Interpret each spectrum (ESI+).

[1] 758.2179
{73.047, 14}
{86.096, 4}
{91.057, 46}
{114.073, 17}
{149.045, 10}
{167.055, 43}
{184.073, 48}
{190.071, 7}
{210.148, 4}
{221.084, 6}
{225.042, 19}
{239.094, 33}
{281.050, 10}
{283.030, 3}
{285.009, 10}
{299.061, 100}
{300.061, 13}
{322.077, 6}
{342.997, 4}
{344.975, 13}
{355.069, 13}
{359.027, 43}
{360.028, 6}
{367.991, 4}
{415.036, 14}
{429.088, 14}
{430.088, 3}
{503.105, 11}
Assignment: Unassigned. Retention 668 s.

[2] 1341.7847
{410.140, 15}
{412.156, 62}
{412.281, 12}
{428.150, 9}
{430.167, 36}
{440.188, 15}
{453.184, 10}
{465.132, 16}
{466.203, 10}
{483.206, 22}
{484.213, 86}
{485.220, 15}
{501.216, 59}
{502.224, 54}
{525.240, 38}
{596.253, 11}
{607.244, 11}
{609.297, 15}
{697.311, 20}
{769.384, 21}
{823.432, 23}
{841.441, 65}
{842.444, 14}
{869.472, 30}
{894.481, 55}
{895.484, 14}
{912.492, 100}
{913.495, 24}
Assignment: Unknown. Retention 570 s.

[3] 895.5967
{86.096, 9} <C5H12N+>
{100.112, 34} <C6H14N+>
{166.085, 1}
{168.138, 1}
{182.154, 2}
{186.148, 4} <C10H20NO2+>
{196.133, 29} <C11H18NO2+>
{197.136, 2}
{200.164, 15} <C11H22NO2+>
{210.148, 100} <C12H20NO2+>
{211.152, 7}
{214.143, 12} <C11H20NO3+>
{228.159, 32} <C12H22NO3+>
{229.162, 2}
{314.195, 3}
{328.211, 7} <C17H30NO5+>
{441.295, 3}
{455.310, 3}
{541.347, 1}
{668.446, 2}
{768.497, 3}
{895.598, 2} <precursor>
Assignment: The ion is C47H83N4O12+. Estimated probability 0.97. Retention 541 s.

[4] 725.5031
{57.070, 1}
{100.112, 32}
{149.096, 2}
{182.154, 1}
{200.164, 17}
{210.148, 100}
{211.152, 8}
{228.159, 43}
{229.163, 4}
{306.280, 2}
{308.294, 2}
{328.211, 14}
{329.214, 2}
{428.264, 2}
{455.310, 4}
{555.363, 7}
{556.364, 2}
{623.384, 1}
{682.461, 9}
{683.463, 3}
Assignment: No confident match or formula. Retention 642 s.

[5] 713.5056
{86.096, 9} <C5H12N+>
{100.112, 42} <C6H14N+>
{101.115, 3}
{182.153, 3}
{186.149, 3}
{196.133, 23} <C11H18NO2+>
{197.136, 3}
{200.164, 17} <C11H22NO2+>
{201.168, 2}
{210.148, 100} <C12H20NO2+>
{211.151, 15}
{214.144, 14} <C11H20NO3+>
{224.164, 14} <C13H22NO2+>
{228.159, 44} <C12H22NO3+>
{229.161, 6}
{242.175, 5} <C13H24NO3+>
{314.196, 4} <C16H28NO5+>
{328.212, 12} <C17H30NO5+>
{342.227, 1}
{541.347, 3}
{555.361, 2}
{569.380, 3}
{667.469, 3}
{668.448, 14} <C35H62N3O9+ (loss of C2H7N)>
{669.451, 7}
{696.479, 7} <C37H66N3O9+ (loss of NH3)>
{697.470, 1}
{713.503, 7} <precursor>
Assignment: C37H69N4O9+; most likely C37H65N3O9 as [M+NH4]+. No structure assigned. Estimated probability 0.95. Retention 681 s.
Possible structures for C37H65N3O9 [M+NH4]+ (probability): CCC(C)C1C(=O)OC(C(C)C)C(=O)N(C)C(C(C)CC)C(=O)OC(C(C)C)C(=O)N(C)C(C(C)CC)C(=O)OC(CC(C)C)C(=O)N1C (in silico) (6%); CCC(C)C1OC(=O)C(C(C)C)N(C)C(=O)C(C(C)CC)OC(=O)C(C(C)C)N(C)C(=O)C(C(C)CC)OC(=O)C(CC(C)C)N(C)C1=O (5%); CCC(C)C1OC(=O)C(C(C)CC)N(C)C(=O)C(C(C)C)OC(=O)C(C(C)CC)N(C)C(=O)C(C(C)C)OC(=O)C(C(C)CC)N(C)C1=O (in silico) (3%); other (86%)

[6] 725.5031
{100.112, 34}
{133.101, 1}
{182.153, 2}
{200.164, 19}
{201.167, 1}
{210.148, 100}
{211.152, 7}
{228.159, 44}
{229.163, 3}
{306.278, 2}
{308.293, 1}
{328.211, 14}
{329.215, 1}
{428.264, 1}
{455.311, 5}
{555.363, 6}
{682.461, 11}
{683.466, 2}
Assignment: No annotation. Retention 654 s.

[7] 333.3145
{57.070, 30} <C4H9+>
{69.070, 37} <C5H9+>
{71.049, 47} <C4H7O+>
{71.085, 26} <C5H11+>
{81.070, 9} <C6H9+>
{83.085, 23} <C6H11+>
{85.101, 18} <C6H13+>
{95.085, 22} <C7H11+>
{97.101, 21} <C7H13+>
{107.085, 25} <C8H11+>
{109.101, 16} <C8H13+>
{119.085, 9} <C9H11+>
{121.101, 72} <C9H13+>
{123.117, 11} <C9H15+>
{133.101, 9} <C10H13+>
{135.117, 25} <C10H15+>
{137.096, 17} <C9H13O+>
{137.132, 10} <C10H17+>
{147.116, 7} <C11H15+>
{151.111, 9} <C10H15O+>
{163.148, 11} <C12H19+>
{165.127, 13} <C11H17O+>
{179.143, 70} <C12H19O+>
{189.163, 12} <C14H21+>
{207.174, 26} <C14H23O+>
{247.242, 33} <C18H31+ (loss of C5H10O)>
{315.303, 13} <C23H39+ (loss of H2O)>
{333.314, 100} <precursor>
Assignment: The ion is C23H41O+. Estimated probability 0.96. Retention 578 s.

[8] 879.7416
{67.054, 40} <C5H7+>
{69.070, 35} <C5H9+>
{71.086, 11} <C5H11+>
{79.054, 16} <C6H7+>
{81.070, 64} <C6H9+>
{83.085, 31} <C6H11+>
{93.070, 26} <C7H9+>
{95.085, 60} <C7H11+>
{97.101, 24} <C7H13+>
{105.070, 13} <C8H9+>
{107.085, 20} <C8H11+>
{109.101, 32} <C8H13+>
{119.085, 15} <C9H11+>
{121.101, 32} <C9H13+>
{123.117, 15} <C9H15+>
{131.085, 12} <C10H11+>
{133.101, 16} <C10H13+>
{135.117, 27} <C10H15+>
{145.101, 14} <C11H13+>
{147.117, 12} <C11H15+>
{149.132, 15} <C11H17+>
{161.132, 13} <C12H17+>
{175.148, 11} <C13H19+>
{261.221, 13} <C18H29O+>
{339.289, 15} <C21H39O3+>
{597.486, 49} <C39H65O4+>
{599.504, 13} <C39H67O4+>
{879.742, 100} <precursor>
Assignment: C57H99O6+; most likely C57H98O6 as [M+H]+. No structure assigned. Estimated probability 1.00. Retention 710 s.

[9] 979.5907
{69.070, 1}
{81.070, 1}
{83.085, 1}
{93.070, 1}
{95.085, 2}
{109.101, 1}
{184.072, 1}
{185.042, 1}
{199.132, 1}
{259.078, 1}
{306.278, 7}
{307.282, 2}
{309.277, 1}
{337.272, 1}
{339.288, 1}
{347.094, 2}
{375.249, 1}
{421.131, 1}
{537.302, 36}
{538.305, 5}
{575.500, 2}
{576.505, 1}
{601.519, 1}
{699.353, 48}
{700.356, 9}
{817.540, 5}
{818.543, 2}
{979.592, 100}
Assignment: No annotation. Retention 550 s.

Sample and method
Organism or sample type: Alternaria
Instrument: Q Exactive
Time: 3 weeks
Extract: ethyl acetate
Material: fungal culture extract
Method: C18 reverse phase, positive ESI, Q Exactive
Project: Chemical and Genetic Fungal Diversity
